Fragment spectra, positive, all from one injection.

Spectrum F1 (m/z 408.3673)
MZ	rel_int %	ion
71.086	1.95
89.060	25.68
133.089	26.27
149.031	7.65
177.117	3.07
195.124	100.00	C8H19O5+
251.048	48.34
391.279	11.42
391.341	87.94	C22H47O5+ (loss of NH3)
408.369	83.35	C22H50NO5+ (precursor)
Call: Likely formula C22H46O5 ([M+NH4]+, ion C22H50NO5+). Class: Organooxygen compounds. RT 149 s.
Candidates for C22H46O5 [M+NH4]+, with the chance of each: 2-[2-[2-(2-tetradecoxyethoxy)ethoxy]ethoxy]ethanol, CCCCCCCCCCCCCCOCCOCCOCCOCCO: 50%; none of these: 50%

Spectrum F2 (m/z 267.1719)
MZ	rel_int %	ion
80.979	3.49
98.984	79.30	H4O4P+ (loss of C12H24)
155.048	16.89	C4H12O4P+ (loss of C8H16)
211.108	49.27
267.173	100.00	C12H28O4P+ (precursor)
Call: C12H27O4P, seen as [M+H]+; assigned to Tributyl phosphate, CCCCOP(=O)(OCCCC)OCCCC. Class: Organic phosphoric acids and derivatives. RT 66 s.
Candidates for C12H27O4P [M+H]+, with the chance of each: Tributyl phosphate, CCCCOP(=O)(OCCCC)OCCCC: 92%; none of these: 8%

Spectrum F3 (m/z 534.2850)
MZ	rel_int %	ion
104.111	6.66
105.073	8.92
105.107	1.49
119.084	19.80	C9H11+
119.091	6.33
133.064	5.02	C9H9O+
327.287	5.25
383.189	5.68	C12H27N6O8+ (loss of C9H13NO)
474.270	27.76	C19H36N7O7+ (loss of C2H4O2)
474.283	6.32
475.263	4.75
475.279	37.29
517.259	100.00	C21H37N6O9+ (loss of NH3)
534.290	48.64	C21H40N7O9+ (precursor)
Call: Formula only (level 4): ion C21H40N7O9+; adduct uncertain. RT 112 s.

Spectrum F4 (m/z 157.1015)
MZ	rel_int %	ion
55.057	6.73
98.979	9.02
115.056	19.03
139.078	6.41
141.070	99.85	C11H9+ (loss of CH4)
142.078	97.56	C11H10+•
157.101	100.00	C12H13+ (precursor)
Call: Composition C12H13+; not identified further. RT 92 s.

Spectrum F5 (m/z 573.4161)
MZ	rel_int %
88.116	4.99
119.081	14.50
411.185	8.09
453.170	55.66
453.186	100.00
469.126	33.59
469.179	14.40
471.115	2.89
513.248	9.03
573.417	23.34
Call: No annotation. RT 135 s.

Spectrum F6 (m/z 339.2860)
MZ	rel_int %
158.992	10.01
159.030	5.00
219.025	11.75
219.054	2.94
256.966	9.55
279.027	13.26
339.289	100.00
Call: Unknown. RT 199 s.

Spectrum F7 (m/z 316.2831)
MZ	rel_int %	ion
57.074	5.31
69.073	2.91
81.071	7.81	C6H9+
83.090	4.15
91.055	3.67
95.087	6.93	C7H11+
109.100	3.97
111.117	4.06	C8H15+
123.116	8.36	C9H15+ (loss of C9H23NO3)
135.117	2.85
141.128	4.75	C9H17O+ (loss of C9H21NO2)
151.029	3.87
152.031	2.81
155.142	5.42
235.236	3.22
245.225	18.44	C18H29+ (loss of H9NO3)
253.251	7.64	C17H33O+ (loss of CH5NO2)
256.963	5.61
263.237	17.41	C18H31O+ (loss of 2 H2O + NH3)
274.099	8.03
281.248	100.00	C18H33O2+ (loss of H2O + NH3)
299.256	57.62
Call: Likely formula C18H34O3 ([M+NH4]+, ion C18H38NO3+). Class: Fatty Acyls. RT 62 s.
Candidates for C18H34O3 [M+NH4]+, with the chance of each: 10-Oxooctadecanoic acid, CCCCCCCCC(=O)CCCCCCCCC(=O)O: 19%; FA 18:1+1O, CCCCCCCCC1OC1CCCCCCCC(=O)O: 13%; 9-Oxooctadecanoic acid, CCCCCCCCCC(=O)CCCCCCCC(=O)O: 10%; 8-oxo-octadecanoic acid, CCCCCCCCCCC(=O)CCCCCCC(=O)O: 3%; 12-Oxooctadecanoic acid, CCCCCCC(=O)CCCCCCCCCCC(=O)O: 3%; none of these: 52%

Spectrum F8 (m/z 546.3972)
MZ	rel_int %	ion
89.059	2.05
119.086	1.38
121.065	1.88	C8H9O+
132.138	0.95
133.085	5.77
135.088	1.53
165.092	1.77	C10H13O2+
177.115	3.51
184.076	1.19
209.116	1.99	C12H17O3+
211.146	0.96
247.208	4.58
291.237	6.19
335.251	3.42
359.204	1.25
403.231	8.83	C20H35O8+ (loss of C9H21N)
426.145	1.14
452.159	1.40
529.245	4.43
529.272	1.77
529.371	42.94	C29H53O8+ (loss of NH3)
546.400	100.00	C29H56NO8+ (precursor)
Call: Likely formula C29H52O8 ([M+NH4]+, ion C29H56NO8+). RT 81 s.
Candidates for C29H52O8 [M+NH4]+, with the chance of each: CCCCCCC(C)(C)c1ccc(OCCOCCOCCOCCOCCOCCOCCO)cc1: 31%; CCCCCCCCCc1ccc(OCCOCCOCCOCCOCCOCCOCCO)cc1: 15%; CCC(C)CCC(CC)c1ccc(OCCOCCOCCOCCOCCOCCOCCO)cc1: 5%; CC(C)CCCCCCc1ccc(OCCOCCOCCOCCOCCOCCOCCO)cc1: 4%; none of these: 45%

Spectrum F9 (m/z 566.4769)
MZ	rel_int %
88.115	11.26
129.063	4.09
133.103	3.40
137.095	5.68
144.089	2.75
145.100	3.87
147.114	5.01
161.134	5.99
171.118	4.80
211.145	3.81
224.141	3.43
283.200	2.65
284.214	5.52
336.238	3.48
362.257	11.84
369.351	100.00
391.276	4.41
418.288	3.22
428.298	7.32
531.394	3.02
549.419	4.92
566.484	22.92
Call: Not annotated. RT 244 s.

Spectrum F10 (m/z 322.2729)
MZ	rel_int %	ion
67.056	9.19
81.069	8.45	C6H9+
91.056	11.43
93.074	12.95
95.084	17.22
105.071	10.31	C8H9+
107.090	8.93
119.088	8.29
131.087	9.33	C10H11+ (loss of C10H25NO2)
133.102	8.29
135.117	8.91	C10H15+ (loss of C10H21NO2)
147.117	14.78	C11H15+ (loss of C9H21NO2)
149.121	8.19
157.100	8.41
161.136	9.74
177.165	7.02	C13H21+ (loss of C7H15NO2)
191.175	9.28
207.136	18.82
245.227	12.01	C18H29+ (loss of C2H7NO2)
287.244	19.14
305.249	100.00	C20H33O2+ (loss of NH3)
322.273	85.30	C20H36NO2+ (precursor)
Call: Composition C20H36NO2+; not identified further. RT 131 s.

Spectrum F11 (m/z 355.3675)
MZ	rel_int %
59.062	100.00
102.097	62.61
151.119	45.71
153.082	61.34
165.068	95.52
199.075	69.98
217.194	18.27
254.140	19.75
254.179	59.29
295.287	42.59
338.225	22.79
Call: Not annotated. RT 212 s.

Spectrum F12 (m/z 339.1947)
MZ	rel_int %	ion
105.070	5.79	C8H9+
133.065	38.82	C9H9O+
158.996	8.28
189.127	100.00	C13H17O+ (loss of C9H10O2)
203.044	3.45
219.016	1.79
253.186	2.57
256.963	3.88
339.197	11.78	C22H27O3+ (precursor)
Call: Composition C22H27O3+; not identified further. RT 91 s.

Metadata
Source: Homo sapiens
Sample metadata: material: white adipose tissue; treatment: vehicle control (untreated); method: positive ion mode
Project: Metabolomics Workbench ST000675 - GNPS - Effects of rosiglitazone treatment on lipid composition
Tags: Metabolomics Workbench, ST000675, MS analysis
MassIVE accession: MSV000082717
